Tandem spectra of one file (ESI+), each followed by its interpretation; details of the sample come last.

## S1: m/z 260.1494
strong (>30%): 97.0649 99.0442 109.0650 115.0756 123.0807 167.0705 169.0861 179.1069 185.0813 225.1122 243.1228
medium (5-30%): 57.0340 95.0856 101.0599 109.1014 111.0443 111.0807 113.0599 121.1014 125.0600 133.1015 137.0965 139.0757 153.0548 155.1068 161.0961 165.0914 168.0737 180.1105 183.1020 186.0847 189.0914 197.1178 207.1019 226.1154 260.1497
Composition C12H22NO5+; not identified further. Confidence 1.00. Elutes at 2.5 min.
Peak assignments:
260.1497 = C12H22NO5+ (precursor)
243.1228 = C12H19O5+
225.1122 = C12H17O4+
207.1019 = C12H15O3+
197.1178 = C11H17O3+
189.0914 = C12H13O2+
185.0813 = C9H13O4+
183.1020 = C10H15O3+
179.1069 = C11H15O2+
169.0861 = C9H13O3+
167.0705 = C9H11O3+
165.0914 = C10H13O2+
161.0961 = C11H13O+
155.1068 = C9H15O2+
139.0757 = C8H11O2+
133.1015 = C10H13+
125.0600 = C7H9O2+
115.0756 = C6H11O2+
113.0599 = C6H9O2+
111.0807 = C7H11O+
111.0443 = C6H7O2+
109.1014 = C8H13+
109.0650 = C7H9O+
101.0599 = C5H9O2+
99.0442 = C5H7O2+
97.0649 = C6H9O+
95.0856 = C7H11+
57.0340 = C3H5O+

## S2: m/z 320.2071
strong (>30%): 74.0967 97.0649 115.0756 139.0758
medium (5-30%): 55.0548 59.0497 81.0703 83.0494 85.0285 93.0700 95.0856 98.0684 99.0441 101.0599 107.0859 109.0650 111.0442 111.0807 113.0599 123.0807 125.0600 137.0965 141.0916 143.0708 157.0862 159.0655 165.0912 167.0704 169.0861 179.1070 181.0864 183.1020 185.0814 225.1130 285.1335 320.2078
Composition C15H30NO6+; not identified further. Another ion of the same compound would help confirm this. Confidence 0.90. Elutes at 2.5 min.
Peak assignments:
320.2078 = C15H30NO6+ (precursor)
225.1130 = C12H17O4+
169.0861 = C9H13O3+
167.0704 = C9H11O3+
165.0912 = C10H13O2+
159.0655 = C7H11O4+
157.0862 = C8H13O3+
143.0708 = C7H11O3+
141.0916 = C8H13O2+
139.0758 = C8H11O2+
125.0600 = C7H9O2+
115.0756 = C6H11O2+
113.0599 = C6H9O2+
111.0807 = C7H11O+
111.0442 = C6H7O2+
109.0650 = C7H9O+
107.0859 = C8H11+
101.0599 = C5H9O2+
99.0441 = C5H7O2+
97.0649 = C6H9O+
95.0856 = C7H11+
93.0700 = C7H9+
85.0285 = C4H5O2+
83.0494 = C5H7O+
81.0703 = C6H9+
74.0967 = C4H12N+
59.0497 = C3H7O+
55.0548 = C4H7+

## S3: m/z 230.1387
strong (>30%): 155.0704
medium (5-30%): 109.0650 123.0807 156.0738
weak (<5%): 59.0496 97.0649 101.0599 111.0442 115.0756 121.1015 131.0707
Composition C11H20NO4+; not identified further. Confidence 1.00. Elutes at 2.5 min.
Peak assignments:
155.0704 = C8H11O3+
109.0650 = C7H9O+
101.0599 = C5H9O2+
97.0649 = C6H9O+

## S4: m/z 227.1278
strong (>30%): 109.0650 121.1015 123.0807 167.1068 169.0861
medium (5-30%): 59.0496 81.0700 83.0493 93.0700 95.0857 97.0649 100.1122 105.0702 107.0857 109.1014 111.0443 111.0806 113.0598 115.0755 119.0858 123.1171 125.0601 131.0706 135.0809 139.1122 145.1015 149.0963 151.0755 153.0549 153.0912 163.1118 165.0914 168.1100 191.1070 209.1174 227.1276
Composition C12H19O4+; not identified further. Confidence 1.00. Elutes at 2.5 min.
Peak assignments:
227.1276 = C12H19O4+ (precursor)
209.1174 = C12H17O3+
191.1070 = C12H15O2+
169.0861 = C9H13O3+
167.1068 = C10H15O2+
165.0914 = C10H13O2+
163.1118 = C11H15O+
153.0912 = C9H13O2+
153.0549 = C8H9O3+
151.0755 = C9H11O2+
149.0963 = C10H13O+
145.1015 = C11H13+
139.1122 = C9H15O+
135.0809 = C9H11O+
131.0706 = C6H11O3+
125.0601 = C7H9O2+
123.1171 = C9H15+
119.0858 = C9H11+
115.0755 = C6H11O2+
113.0598 = C6H9O2+
111.0806 = C7H11O+
111.0443 = C6H7O2+
109.1014 = C8H13+
109.0650 = C7H9O+
107.0857 = C8H11+
105.0702 = C8H9+
97.0649 = C6H9O+
95.0857 = C7H11+
93.0700 = C7H9+
83.0493 = C5H7O+
81.0700 = C6H9+
59.0496 = C3H7O+

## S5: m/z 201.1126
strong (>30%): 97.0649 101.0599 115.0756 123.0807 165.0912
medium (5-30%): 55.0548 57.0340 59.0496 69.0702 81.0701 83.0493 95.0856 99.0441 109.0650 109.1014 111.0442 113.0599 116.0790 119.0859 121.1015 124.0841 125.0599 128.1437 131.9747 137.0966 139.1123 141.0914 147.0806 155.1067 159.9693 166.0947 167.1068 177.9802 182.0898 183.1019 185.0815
Composition C10H17O4+; not identified further. Confidence 0.92. Elutes at 2.6 min.
Peak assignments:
185.0815 = C9H13O4+
183.1019 = C10H15O3+
165.0912 = C10H13O2+
155.1067 = C9H15O2+
147.0806 = C10H11O+
141.0914 = C8H13O2+
139.1123 = C9H15O+
125.0599 = C7H9O2+
119.0859 = C9H11+
115.0756 = C6H11O2+
113.0599 = C6H9O2+
111.0442 = C6H7O2+
109.1014 = C8H13+
109.0650 = C7H9O+
101.0599 = C5H9O2+
99.0441 = C5H7O2+
97.0649 = C6H9O+
95.0856 = C7H11+
83.0493 = C5H7O+
81.0701 = C6H9+
69.0702 = C5H9+
59.0496 = C3H7O+
57.0340 = C3H5O+
55.0548 = C4H7+

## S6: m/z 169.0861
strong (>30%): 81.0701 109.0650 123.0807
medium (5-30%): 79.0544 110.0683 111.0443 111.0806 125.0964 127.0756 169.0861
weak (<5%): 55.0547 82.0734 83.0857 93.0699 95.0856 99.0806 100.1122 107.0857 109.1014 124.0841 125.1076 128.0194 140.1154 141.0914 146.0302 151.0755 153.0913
Composition C9H13O3+; not identified further. Confidence 1.00. Elutes at 2.6 min.
Peak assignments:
169.0861 = C9H13O3+ (precursor)
127.0756 = C7H11O2+
125.0964 = C8H13O+
111.0806 = C7H11O+
111.0443 = C6H7O2+
109.0650 = C7H9O+
81.0701 = C6H9+
79.0544 = C6H7+

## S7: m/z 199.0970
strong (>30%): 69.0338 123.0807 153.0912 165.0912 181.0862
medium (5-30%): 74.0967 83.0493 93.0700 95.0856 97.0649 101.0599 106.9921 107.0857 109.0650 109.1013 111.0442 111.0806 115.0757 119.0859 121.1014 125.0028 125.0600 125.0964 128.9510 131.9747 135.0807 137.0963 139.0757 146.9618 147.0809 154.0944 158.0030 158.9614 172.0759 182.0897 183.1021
Composition C10H15O4+; not identified further. Confidence 0.99. Elutes at 2.6 min.
Peak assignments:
181.0862 = C10H13O3+
153.0912 = C9H13O2+
139.0757 = C8H11O2+
135.0807 = C9H11O+
125.0964 = C8H13O+
125.0600 = C7H9O2+
119.0859 = C9H11+
115.0757 = C6H11O2+
111.0806 = C7H11O+
111.0442 = C6H7O2+
109.1013 = C8H13+
109.0650 = C7H9O+
107.0857 = C8H11+
101.0599 = C5H9O2+
97.0649 = C6H9O+
95.0856 = C7H11+
93.0700 = C7H9+
83.0493 = C5H7O+
69.0338 = C4H5O+

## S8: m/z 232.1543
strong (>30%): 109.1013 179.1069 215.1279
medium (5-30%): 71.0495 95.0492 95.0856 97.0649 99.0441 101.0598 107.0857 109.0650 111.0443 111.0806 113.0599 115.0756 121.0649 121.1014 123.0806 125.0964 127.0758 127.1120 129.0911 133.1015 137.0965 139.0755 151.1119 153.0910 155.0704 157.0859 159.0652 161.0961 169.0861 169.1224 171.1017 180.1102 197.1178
Composition C11H22NO4+; not identified further. Confidence 1.00. Elutes at 2.6 min.
Peak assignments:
215.1279 = C11H19O4+
197.1178 = C11H17O3+
179.1069 = C11H15O2+
171.1017 = C9H15O3+
169.1224 = C10H17O2+
169.0861 = C9H13O3+
161.0961 = C11H13O+
159.0652 = C7H11O4+
157.0859 = C8H13O3+
155.0704 = C8H11O3+
153.0910 = C9H13O2+
151.1119 = C10H15O+
139.0755 = C8H11O2+
133.1015 = C10H13+
129.0911 = C7H13O2+
127.1120 = C8H15O+
127.0758 = C7H11O2+
125.0964 = C8H13O+
121.0649 = C8H9O+
115.0756 = C6H11O2+
113.0599 = C6H9O2+
111.0806 = C7H11O+
111.0443 = C6H7O2+
109.1013 = C8H13+
109.0650 = C7H9O+
107.0857 = C8H11+
101.0598 = C5H9O2+
99.0441 = C5H7O2+
97.0649 = C6H9O+
95.0856 = C7H11+
95.0492 = C6H7O+
71.0495 = C4H7O+

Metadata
Species: Mus musculus
MS platform: Q Exactive
Sample metadata: treatment: mono-colonized with Clostridium scindens; material: feces
Data set: Mono-Colonized GF Reporter Mice
